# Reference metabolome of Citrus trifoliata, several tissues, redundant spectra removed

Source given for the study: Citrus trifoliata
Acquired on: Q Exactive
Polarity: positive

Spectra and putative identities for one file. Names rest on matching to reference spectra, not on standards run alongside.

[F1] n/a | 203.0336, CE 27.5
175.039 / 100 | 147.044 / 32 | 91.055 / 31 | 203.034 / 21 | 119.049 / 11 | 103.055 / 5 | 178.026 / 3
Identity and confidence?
Composition C11H7O4+; not identified further. Class: Coumarins and derivatives.
Peak formulas, by exact mass: 103.055 C8H7+; 119.049 C8H7O+; 147.044 C9H7O2+; 175.039 C10H7O3+; 203.034 precursor
Candidates for C11H6O4 [M+H]+, with the chance of each: furo[2,3-h]chromene-2,9-dione, O=C1COc2ccc3ccc(=O)oc3c21, p=0.19; not listed, p=0.81

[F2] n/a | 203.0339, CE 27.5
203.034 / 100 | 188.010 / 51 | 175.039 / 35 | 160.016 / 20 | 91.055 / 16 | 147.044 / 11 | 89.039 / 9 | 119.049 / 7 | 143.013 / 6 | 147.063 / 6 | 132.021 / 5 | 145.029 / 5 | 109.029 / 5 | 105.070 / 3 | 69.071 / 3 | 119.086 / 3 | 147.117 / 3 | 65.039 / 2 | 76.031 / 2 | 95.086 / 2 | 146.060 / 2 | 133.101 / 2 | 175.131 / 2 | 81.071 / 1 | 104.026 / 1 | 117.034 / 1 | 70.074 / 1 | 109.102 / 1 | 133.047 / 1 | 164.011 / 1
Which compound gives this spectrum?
Composition C11H7O4+; not identified further.
Peak formulas, by exact mass: 89.039 C7H5+; 119.049 C8H7O+; 145.029 C9H5O2+; 147.044 C9H7O2+; 175.039 C10H7O3+; 203.034 precursor

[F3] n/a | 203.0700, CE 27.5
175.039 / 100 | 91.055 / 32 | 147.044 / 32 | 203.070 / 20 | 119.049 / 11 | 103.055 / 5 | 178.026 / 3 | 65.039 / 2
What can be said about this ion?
Composition C12H11O3+; not identified further. Class: Coumarins and derivatives.
Peak formulas, by exact mass: 91.055 C7H7+; 103.055 C8H7+; 119.049 C8H7O+; 147.044 C9H7O2+; 175.039 C10H7O3+; 203.070 precursor

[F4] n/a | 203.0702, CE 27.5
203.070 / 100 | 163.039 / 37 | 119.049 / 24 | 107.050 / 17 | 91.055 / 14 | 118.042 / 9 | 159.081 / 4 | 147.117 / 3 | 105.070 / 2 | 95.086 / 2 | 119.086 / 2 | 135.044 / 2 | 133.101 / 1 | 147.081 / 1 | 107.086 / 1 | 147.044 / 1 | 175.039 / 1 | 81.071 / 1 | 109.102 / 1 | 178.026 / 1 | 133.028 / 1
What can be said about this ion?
Composition C12H11O3+; not identified further. Class: Coumarins and derivatives.
Peak formulas, by exact mass: 91.055 C7H7+; 105.070 C8H9+; 107.050 C7H7O+; 118.042 C8H6O+•; 119.049 C8H7O+; 119.086 C9H11+; 135.044 C8H7O2+; 159.081 C11H11O+; 163.039 C9H7O3+; 203.070 precursor

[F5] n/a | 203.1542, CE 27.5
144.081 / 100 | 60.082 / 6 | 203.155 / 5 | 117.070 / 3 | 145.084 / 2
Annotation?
Composition C13H19N2+; not identified further. Class: Indoles and derivatives.
Peak formulas, by exact mass: 60.082 C3H10N+; 144.081 C10H10N+; 203.155 precursor
Candidates for C13H19N2 [M]+, with the chance of each: N,N,N-trimethyltryptamine, C[N+](C)(C)CCc1c[nH]c2ccccc12, p=0.30; not listed, p=0.70

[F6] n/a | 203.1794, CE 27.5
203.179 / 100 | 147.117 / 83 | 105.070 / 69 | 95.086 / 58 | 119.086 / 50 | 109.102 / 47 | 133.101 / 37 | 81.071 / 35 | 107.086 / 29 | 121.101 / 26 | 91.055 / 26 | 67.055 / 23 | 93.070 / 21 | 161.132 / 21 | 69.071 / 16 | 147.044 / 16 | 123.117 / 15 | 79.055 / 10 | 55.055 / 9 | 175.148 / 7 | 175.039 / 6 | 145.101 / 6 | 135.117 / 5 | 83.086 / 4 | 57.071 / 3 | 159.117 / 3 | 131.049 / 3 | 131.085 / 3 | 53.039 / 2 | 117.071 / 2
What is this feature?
Composition C15H23+; not identified further.
Peak formulas, by exact mass: 55.055 C4H7+; 57.071 C4H9+; 67.055 C5H7+; 69.071 C5H9+; 79.055 C6H7+; 81.071 C6H9+; 83.086 C6H11+; 91.055 C7H7+; 93.070 C7H9+; 95.086 C7H11+; 105.070 C8H9+; 107.086 C8H11+; 109.102 C8H13+; 119.086 C9H11+; 121.101 C9H13+; 123.117 C9H15+; 133.101 C10H13+; 135.117 C10H15+; 145.101 C11H13+; 147.117 C11H15+; 161.132 C12H17+; 175.148 C13H19+; 203.179 precursor

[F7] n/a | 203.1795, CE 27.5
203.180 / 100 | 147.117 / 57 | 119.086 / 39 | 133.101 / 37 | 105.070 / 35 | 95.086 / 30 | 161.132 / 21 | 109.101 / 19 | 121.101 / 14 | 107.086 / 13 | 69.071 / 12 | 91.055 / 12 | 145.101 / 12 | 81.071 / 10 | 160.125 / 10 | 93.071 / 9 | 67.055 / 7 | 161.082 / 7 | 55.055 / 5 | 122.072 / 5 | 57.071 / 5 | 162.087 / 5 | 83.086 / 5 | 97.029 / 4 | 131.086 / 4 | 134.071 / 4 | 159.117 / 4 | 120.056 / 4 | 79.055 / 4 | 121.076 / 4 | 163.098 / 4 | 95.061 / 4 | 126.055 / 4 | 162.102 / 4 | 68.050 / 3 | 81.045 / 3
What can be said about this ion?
Composition C15H23+; not identified further.
Peak formulas, by exact mass: 55.055 C4H7+; 57.071 C4H9+; 67.055 C5H7+; 69.071 C5H9+; 79.055 C6H7+; 81.071 C6H9+; 83.086 C6H11+; 91.055 C7H7+; 93.071 C7H9+; 95.086 C7H11+; 105.070 C8H9+; 107.086 C8H11+; 109.101 C8H13+; 119.086 C9H11+; 121.101 C9H13+; 131.086 C10H11+; 133.101 C10H13+; 145.101 C11H13+; 147.117 C11H15+; 159.117 C12H15+; 160.125 C12H16+•; 161.132 C12H17+; 203.180 precursor

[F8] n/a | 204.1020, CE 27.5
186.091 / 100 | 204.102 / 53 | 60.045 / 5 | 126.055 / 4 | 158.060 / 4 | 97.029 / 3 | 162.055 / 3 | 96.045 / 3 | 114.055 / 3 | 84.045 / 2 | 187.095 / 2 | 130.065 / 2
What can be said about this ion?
C12H14NO2+; most likely C12H13NO2 as [M+H]+. No structure assigned.
Peak formulas, by exact mass: 60.045 C2H6NO+; 186.091 C12H12NO+; 204.102 precursor

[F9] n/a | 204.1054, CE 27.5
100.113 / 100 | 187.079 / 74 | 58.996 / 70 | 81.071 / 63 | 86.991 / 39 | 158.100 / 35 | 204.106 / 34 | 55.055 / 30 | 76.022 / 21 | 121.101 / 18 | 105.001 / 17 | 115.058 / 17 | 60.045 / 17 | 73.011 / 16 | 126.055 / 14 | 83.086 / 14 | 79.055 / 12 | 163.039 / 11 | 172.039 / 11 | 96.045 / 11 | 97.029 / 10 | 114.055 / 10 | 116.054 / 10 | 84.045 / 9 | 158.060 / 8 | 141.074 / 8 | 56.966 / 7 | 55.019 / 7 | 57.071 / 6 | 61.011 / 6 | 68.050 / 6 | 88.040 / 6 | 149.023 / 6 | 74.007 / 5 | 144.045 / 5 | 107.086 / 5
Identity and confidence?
C9H18NO2S+; most likely C9H17NO2S as [M+H]+. No structure assigned. Class: Carboxylic acids and derivatives.
Peak formulas, by exact mass: 55.019 C3H3O+; 55.055 C4H7+; 57.071 C4H9+; 58.996 C2H3S+; 60.045 C2H6NO+; 61.011 C2H5S+; 68.050 C4H6N+; 73.011 C3H5S+; 74.007 C2H4NS+; 76.022 C2H6NS+; 79.055 C6H7+; 81.071 C6H9+; 83.086 C6H11+; 84.045 C4H6NO+; 86.991 C3H3OS+; 88.040 C3H6NO2+; 96.045 C5H6NO+; 97.029 C5H5O2+; 100.113 C6H14N+; 105.001 C3H5O2S+; 107.086 C8H11+; 114.055 C5H8NO2+; 115.058 C6H11S+; 116.054 C5H10NS+; 121.101 C9H13+; 126.055 C6H8NO2+; 141.074 C8H13S+; 158.100 C8H16NS+; 187.079 C9H15O2S+; 204.106 precursor
Candidates for C9H17NO2S [M+H]+, with the chance of each: 2-pentyl-1,3-thiazolidine-4-carboxylic acid, CCCCCC1NC(C(=O)O)CS1, p=0.27; 2-pentan-2-yl-1,3-thiazolidine-4-carboxylic acid, CCCC(C)C1NC(C(=O)O)CS1, p=0.12; CC(C)CCC1NC(C(=O)O)CS1 (in silico), p=0.04; CCC(C)CC1NC(C(=O)O)CS1 (in silico), p=0.03; not listed, p=0.54

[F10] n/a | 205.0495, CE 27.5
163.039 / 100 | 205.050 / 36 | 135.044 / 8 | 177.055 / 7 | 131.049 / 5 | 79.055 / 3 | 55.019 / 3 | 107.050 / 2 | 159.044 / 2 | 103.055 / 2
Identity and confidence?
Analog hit: 4-Hydroxycoumarin | O=c1cc(O)oc2ccccc12 | [M+H]+ | delta +42.0106 | +C2H2O. So [M+H]+ of C11H8O4. The scaffold is a hypothesis.
Peak formulas, by exact mass: 107.050 C7H7O+; 131.049 C9H7O+; 135.044 C8H7O2+; 163.039 C9H7O3+; 205.050 precursor

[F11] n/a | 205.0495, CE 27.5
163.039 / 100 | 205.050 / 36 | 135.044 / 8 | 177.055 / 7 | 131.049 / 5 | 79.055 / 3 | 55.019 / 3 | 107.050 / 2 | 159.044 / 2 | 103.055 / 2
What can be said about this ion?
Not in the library, but it fragments like 4-Hydroxycoumarin (O=c1cc(O)oc2ccccc12) offset by +42.0106 = +C2H2O. Formula C11H8O4, [M+H]+. The scaffold is a hypothesis.
Peak formulas, by exact mass: 107.050 C7H7O+; 131.049 C9H7O+; 135.044 C8H7O2+; 163.039 C9H7O3+; 205.050 precursor

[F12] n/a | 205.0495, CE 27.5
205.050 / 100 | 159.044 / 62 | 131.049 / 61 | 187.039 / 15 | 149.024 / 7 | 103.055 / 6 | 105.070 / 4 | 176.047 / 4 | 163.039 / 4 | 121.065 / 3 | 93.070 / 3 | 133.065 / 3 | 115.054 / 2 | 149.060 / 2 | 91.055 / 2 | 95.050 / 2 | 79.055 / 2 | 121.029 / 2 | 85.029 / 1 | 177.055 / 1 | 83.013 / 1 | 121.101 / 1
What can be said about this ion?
Composition C11H9O4+; not identified further.
Peak formulas, by exact mass: 103.055 C8H7+; 105.070 C8H9+; 115.054 C9H7+; 121.065 C8H9O+; 131.049 C9H7O+; 133.065 C9H9O+; 149.024 C8H5O3+; 149.060 C9H9O2+; 159.044 C10H7O2+; 163.039 C9H7O3+; 187.039 C11H7O3+; 205.050 precursor

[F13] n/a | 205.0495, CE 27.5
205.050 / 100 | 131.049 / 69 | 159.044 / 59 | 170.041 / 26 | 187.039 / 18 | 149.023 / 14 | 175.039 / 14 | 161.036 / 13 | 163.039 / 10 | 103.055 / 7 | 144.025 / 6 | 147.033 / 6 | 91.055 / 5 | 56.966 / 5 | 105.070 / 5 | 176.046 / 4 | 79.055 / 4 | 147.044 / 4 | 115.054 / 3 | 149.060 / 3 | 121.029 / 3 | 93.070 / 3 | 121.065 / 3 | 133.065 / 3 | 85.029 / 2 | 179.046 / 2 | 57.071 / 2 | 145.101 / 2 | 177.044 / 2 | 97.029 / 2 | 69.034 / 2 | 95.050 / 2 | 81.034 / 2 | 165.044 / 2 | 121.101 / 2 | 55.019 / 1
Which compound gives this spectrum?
Composition C11H9O4+; not identified further.
Peak formulas, by exact mass: 91.055 C7H7+; 103.055 C8H7+; 105.070 C8H9+; 115.054 C9H7+; 121.029 C7H5O2+; 131.049 C9H7O+; 147.044 C9H7O2+; 149.023 C8H5O3+; 149.060 C9H9O2+; 159.044 C10H7O2+; 163.039 C9H7O3+; 175.039 C10H7O3+; 187.039 C11H7O3+; 205.050 precursor

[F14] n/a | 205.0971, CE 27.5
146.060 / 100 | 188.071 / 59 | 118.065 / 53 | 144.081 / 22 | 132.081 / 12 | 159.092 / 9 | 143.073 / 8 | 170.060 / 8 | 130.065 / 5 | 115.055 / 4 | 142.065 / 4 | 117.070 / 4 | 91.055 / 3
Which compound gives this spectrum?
Tryptophan, C11H12N2O2, [M+H]+, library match (level 2). SMILES OC(=O)C(N)Cc1c[nH]c2ccccc12. Belongs to Organoheterocyclic compounds / Indoles and derivatives.
Peak formulas, by exact mass: 91.055 C7H7+; 115.055 C9H7+; 117.070 C9H9+; 118.065 C8H8N+ (piece *c1c[nH]c2ccccc12); 130.065 C9H8N+ indolylmethyl (quinolinium); 132.081 C9H10N+ (piece *Cc1c[nH]c2ccccc12); 142.065 C10H8N+; 144.081 C10H10N+; 146.060 C9H8NO+; 159.092 C10H11N2+ tryptophan immonium; 170.060 C11H8NO+; 188.071 C11H10NO2+

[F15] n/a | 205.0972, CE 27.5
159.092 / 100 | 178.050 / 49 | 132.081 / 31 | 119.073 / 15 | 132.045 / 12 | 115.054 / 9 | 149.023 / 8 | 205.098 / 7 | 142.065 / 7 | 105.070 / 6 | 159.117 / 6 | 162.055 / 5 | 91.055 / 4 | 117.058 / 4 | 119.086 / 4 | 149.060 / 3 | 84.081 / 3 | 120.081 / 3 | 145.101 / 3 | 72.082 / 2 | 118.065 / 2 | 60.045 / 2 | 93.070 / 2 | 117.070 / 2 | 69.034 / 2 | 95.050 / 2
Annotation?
C11H13N2O2+; most likely C11H12N2O2 as [M+H]+. No structure assigned. Class: Carboxylic acids and derivatives.
Peak formulas, by exact mass: 91.055 C7H7+; 105.070 C8H9+; 115.054 C9H7+; 119.073 C8H9N+•; 132.045 C8H6NO+; 132.081 C9H10N+; 142.065 C10H8N+; 159.092 C10H11N2+; 162.055 C9H8NO2+; 205.098 precursor
Candidates for C11H12N2O2 [M+H]+, with the chance of each: 2-amino-3-[4-(cyanomethyl)phenyl]propanoic acid, N#CCc1ccc(CC(N)C(=O)O)cc1, p=0.24; 3-(7aH-indol-3-yl)-2-aminopropanoic acid, NC(CC1=C2C=CC=CC2N=C1)C(=O)O, p=0.07; N#CCNC(Cc1ccccc1)C(=O)O (in silico), p=0.03; not listed, p=0.66

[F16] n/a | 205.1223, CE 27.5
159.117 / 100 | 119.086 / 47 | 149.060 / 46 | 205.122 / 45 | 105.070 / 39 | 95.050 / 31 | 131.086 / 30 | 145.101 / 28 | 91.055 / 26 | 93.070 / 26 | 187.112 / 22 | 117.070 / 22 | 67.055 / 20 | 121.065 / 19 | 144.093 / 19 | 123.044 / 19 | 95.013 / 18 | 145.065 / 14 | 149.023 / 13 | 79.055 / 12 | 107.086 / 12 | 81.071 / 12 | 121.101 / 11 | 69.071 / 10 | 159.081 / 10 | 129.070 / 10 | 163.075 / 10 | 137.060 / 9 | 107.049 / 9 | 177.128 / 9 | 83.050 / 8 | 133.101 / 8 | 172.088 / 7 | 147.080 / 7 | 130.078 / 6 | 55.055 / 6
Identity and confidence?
Composition C13H17O2+; not identified further.
Peak formulas, by exact mass: 55.055 C4H7+; 67.055 C5H7+; 69.071 C5H9+; 79.055 C6H7+; 81.071 C6H9+; 83.050 C5H7O+; 91.055 C7H7+; 93.070 C7H9+; 95.013 C5H3O2+; 95.050 C6H7O+; 105.070 C8H9+; 107.049 C7H7O+; 107.086 C8H11+; 117.070 C9H9+; 119.086 C9H11+; 121.065 C8H9O+; 121.101 C9H13+; 123.044 C7H7O2+; 129.070 C10H9+; 131.086 C10H11+; 133.101 C10H13+; 137.060 C8H9O2+; 144.093 C11H12+•; 145.065 C10H9O+; 145.101 C11H13+; 147.080 C10H11O+; 149.060 C9H9O2+; 159.081 C11H11O+; 159.117 C12H15+; 163.075 C10H11O2+; 177.128 C12H17O+; 187.112 C13H15O+; 205.122 precursor

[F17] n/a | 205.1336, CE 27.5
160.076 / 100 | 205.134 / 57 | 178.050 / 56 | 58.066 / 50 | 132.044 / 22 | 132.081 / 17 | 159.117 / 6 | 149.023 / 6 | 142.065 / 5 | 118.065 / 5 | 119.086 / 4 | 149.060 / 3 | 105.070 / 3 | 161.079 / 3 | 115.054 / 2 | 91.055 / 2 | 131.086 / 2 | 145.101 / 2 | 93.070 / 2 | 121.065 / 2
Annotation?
C12H17N2O+; most likely C12H16N2O as [M+H]+. No structure assigned. Class: Indoles and derivatives.
Peak formulas, by exact mass: 58.066 C3H8N+; 118.065 C8H8N+; 132.044 C8H6NO+; 132.081 C9H10N+; 142.065 C10H8N+; 160.076 C10H10NO+; 205.134 precursor
Candidates for C12H16N2O [M+H]+, with the chance of each: Psilocin, CN(C)CCc1c[nH]c2cccc(O)c12, p=0.10; CN(C)CCC1C(=O)Nc2ccccc21 (in silico), p=0.04; Bufotenine, CN(C)CCc1c[nH]c2ccc(O)cc12, p=0.04; not listed, p=0.82

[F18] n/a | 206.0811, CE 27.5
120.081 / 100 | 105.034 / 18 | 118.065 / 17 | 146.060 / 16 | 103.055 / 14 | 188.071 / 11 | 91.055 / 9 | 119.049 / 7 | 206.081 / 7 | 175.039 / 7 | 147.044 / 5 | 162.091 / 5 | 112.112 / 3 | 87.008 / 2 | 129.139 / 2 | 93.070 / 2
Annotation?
Composition C11H12NO3+; not identified further.
Peak formulas, by exact mass: 91.055 C7H7+; 103.055 C8H7+; 105.034 C7H5O+; 118.065 C8H8N+; 119.049 C8H7O+; 120.081 C8H10N+; 146.060 C9H8NO+; 147.044 C9H7O2+; 162.091 C10H12NO+; 175.039 C10H7O3+; 188.071 C11H10NO2+; 206.081 precursor
